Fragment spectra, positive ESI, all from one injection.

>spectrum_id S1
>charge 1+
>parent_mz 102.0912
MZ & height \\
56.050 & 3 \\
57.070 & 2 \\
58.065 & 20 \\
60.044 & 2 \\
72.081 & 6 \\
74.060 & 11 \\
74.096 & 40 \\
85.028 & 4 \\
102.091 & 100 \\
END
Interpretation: The ion is C5H12NO+. Confidence 1.00. Retention time: 928 s.
Peak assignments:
  56.050 C3H6N+ (C2H6O lost)
  57.070 C4H9+ (CH3NO lost)
  58.065 C3H8N+ (C2H4O lost)
  60.044 C2H6NO+ (C3H6 lost)
  72.081 C4H10N+ (CH2O lost)
  74.060 C3H8NO+ (C2H4 lost)
  74.096 C4H12N+ (CO lost)
  102.091 precursor

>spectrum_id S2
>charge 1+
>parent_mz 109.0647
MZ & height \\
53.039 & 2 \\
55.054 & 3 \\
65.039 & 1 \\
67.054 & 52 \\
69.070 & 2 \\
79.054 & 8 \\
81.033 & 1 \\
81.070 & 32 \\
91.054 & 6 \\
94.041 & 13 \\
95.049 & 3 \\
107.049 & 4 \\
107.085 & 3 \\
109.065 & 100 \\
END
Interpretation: The ion is C7H9O+. Confidence 1.00. Retention time: 928 s.
Peak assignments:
  55.054 C4H7+ (C3H2O lost)
  67.054 C5H7+ (C2H2O lost)
  79.054 C6H7+ (CH2O lost)
  81.070 C6H9+ (CO lost)
  91.054 C7H7+ (H2O lost)
  94.041 C6H6O+•
  95.049 C6H7O+ (CH2 lost)
  109.065 precursor

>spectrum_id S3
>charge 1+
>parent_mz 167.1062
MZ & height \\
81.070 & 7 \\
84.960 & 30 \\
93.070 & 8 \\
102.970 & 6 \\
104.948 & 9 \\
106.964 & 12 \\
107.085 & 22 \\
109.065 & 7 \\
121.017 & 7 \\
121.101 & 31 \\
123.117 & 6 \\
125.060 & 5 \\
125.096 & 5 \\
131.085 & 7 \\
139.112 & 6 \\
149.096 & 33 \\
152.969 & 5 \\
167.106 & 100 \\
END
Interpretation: The ion is C10H15O2+. Confidence 1.00. Retention time: 928 s.
Peak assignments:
  81.070 C6H9+ (C4H6O2 lost)
  93.070 C7H9+ (C3H6O2 lost)
  107.085 C8H11+ (C2H4O2 lost)
  109.065 C7H9O+ (C3H6O lost)
  121.101 C9H13+ (CH2O2 lost)
  123.117 C9H15+ (CO2 lost)
  125.060 C7H9O2+ (C3H6 lost)
  125.096 C8H13O+ (C2H2O lost)
  131.085 C10H11+ (2 H2O lost)
  139.112 C9H15O+ (CO lost)
  149.096 C10H13O+ (H2O lost)
  167.106 precursor

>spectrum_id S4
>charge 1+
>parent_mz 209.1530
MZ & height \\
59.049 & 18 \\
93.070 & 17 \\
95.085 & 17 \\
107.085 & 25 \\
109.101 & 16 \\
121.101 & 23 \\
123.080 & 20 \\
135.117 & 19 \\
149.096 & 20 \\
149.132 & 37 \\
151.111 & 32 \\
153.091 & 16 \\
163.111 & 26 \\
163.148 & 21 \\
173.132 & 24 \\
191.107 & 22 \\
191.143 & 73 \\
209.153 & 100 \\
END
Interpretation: C13H21O2+; most likely C13H20O2 as [M+H]+. No structure assigned. Confidence 0.73. Retention time: 928 s.
Candidates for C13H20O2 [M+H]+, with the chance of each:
  CC(=O)C=CC12OC1(C)CCCC2(C)C (8%)
  CC1=CC(=O)CC(C)(C)C1=CCC(C)O (4%)
  not listed (88%)
Peak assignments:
  59.049 C3H7O+
  93.070 C7H9+
  95.085 C7H11+
  107.085 C8H11+
  109.101 C8H13+
  121.101 C9H13+ (C4H8O2 lost)
  123.080 C8H11O+ (C5H10O lost)
  135.117 C10H15+ (C3H6O2 lost)
  149.096 C10H13O+ (C3H8O lost)
  149.132 C11H17+ (C2H4O2 lost)
  151.111 C10H15O+ (C3H6O lost)
  153.091 C9H13O2+ (C4H8 lost)
  163.111 C11H15O+ (C2H6O lost)
  163.148 C12H19+ (CH2O2 lost)
  173.132 C13H17+ (2 H2O lost)
  191.143 C13H19O+ (H2O lost)
  209.153 precursor

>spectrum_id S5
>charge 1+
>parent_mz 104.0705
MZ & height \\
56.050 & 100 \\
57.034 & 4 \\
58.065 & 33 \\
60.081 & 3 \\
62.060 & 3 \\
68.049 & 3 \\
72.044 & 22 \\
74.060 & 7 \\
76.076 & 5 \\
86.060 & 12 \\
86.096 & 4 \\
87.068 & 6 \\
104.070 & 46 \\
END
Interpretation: The ion is C4H10NO2+. Confidence 1.00. Retention time: 930 s.
Peak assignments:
  56.050 C3H6N+ (CH4O2 lost)
  57.034 C3H5O+ (CH5NO lost)
  58.065 C3H8N+ (CH2O2 lost)
  72.044 C3H6NO+ (CH4O lost)
  74.060 C3H8NO+ (CH2O lost)
  76.076 C3H10NO+ (CO lost)
  86.060 C4H8NO+ (H2O lost)
  104.070 precursor

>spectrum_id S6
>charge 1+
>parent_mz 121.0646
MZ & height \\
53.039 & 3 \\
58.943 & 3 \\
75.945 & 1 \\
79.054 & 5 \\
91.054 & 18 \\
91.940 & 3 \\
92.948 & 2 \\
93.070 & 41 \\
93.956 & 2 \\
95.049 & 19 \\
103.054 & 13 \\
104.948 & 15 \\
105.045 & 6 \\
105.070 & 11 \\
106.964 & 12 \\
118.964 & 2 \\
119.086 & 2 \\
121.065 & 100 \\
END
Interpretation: The ion is C8H9O+. Confidence 1.00. Retention time: 930 s.
Peak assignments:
  53.039 C4H5+ (C4H4O lost)
  79.054 C6H7+ (C2H2O lost)
  91.054 C7H7+ (CH2O lost)
  93.070 C7H9+ (CO lost)
  95.049 C6H7O+ (C2H2 lost)
  103.054 C8H7+ (H2O lost)
  121.065 precursor

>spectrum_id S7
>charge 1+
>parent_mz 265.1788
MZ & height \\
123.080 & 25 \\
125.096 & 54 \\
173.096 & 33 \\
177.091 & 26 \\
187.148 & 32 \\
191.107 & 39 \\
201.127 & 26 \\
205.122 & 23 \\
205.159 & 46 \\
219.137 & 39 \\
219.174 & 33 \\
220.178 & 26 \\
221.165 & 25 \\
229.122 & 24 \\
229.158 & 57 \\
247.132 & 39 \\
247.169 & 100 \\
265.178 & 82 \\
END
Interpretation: The ion is C16H25O3+. Confidence 1.00. Retention time: 931 s.
Peak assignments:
  123.080 C8H11O+
  125.096 C8H13O+
  177.091 C11H13O2+ (C5H12O lost)
  187.148 C14H19+ (C2H6O3 lost)
  191.107 C12H15O2+ (C4H10O lost)
  201.127 C14H17O+ (C2H8O2 lost)
  205.122 C13H17O2+ (C3H8O lost)
  205.159 C14H21O+ (C2H4O2 lost)
  219.137 C14H19O2+ (C2H6O lost)
  219.174 C15H23O+ (CH2O2 lost)
  229.158 C16H21O+ (2 H2O lost)
  247.169 C16H23O2+ (H2O lost)
  265.178 precursor

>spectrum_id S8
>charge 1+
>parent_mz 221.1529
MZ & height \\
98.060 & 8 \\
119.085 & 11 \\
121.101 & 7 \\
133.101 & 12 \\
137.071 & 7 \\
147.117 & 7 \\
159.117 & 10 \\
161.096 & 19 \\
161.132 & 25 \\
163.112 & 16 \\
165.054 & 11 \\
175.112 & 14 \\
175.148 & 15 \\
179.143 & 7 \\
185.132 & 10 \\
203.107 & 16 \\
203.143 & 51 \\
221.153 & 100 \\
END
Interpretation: The ion is C14H21O2+. Confidence 0.99. Retention time: 931 s.
Peak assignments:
  119.085 C9H11+
  121.101 C9H13+
  133.101 C10H13+ (C4H8O2 lost)
  147.117 C11H15+ (C3H6O2 lost)
  159.117 C12H15+ (C2H6O2 lost)
  161.096 C11H13O+ (C3H8O lost)
  161.132 C12H17+ (C2H4O2 lost)
  163.112 C11H15O+ (C3H6O lost)
  175.112 C12H15O+ (C2H6O lost)
  175.148 C13H19+ (CH2O2 lost)
  179.143 C12H19O+ (C2H2O lost)
  185.132 C14H17+ (2 H2O lost)
  203.143 C14H19O+ (H2O lost)
  221.153 precursor

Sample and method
MS platform: Q Exactive HF
Setting: river, Luxembourg monitoring
Extract: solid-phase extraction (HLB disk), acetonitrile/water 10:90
Method: LC-HRMS Q Exactive HF, positive mode
Material: river surface water
Data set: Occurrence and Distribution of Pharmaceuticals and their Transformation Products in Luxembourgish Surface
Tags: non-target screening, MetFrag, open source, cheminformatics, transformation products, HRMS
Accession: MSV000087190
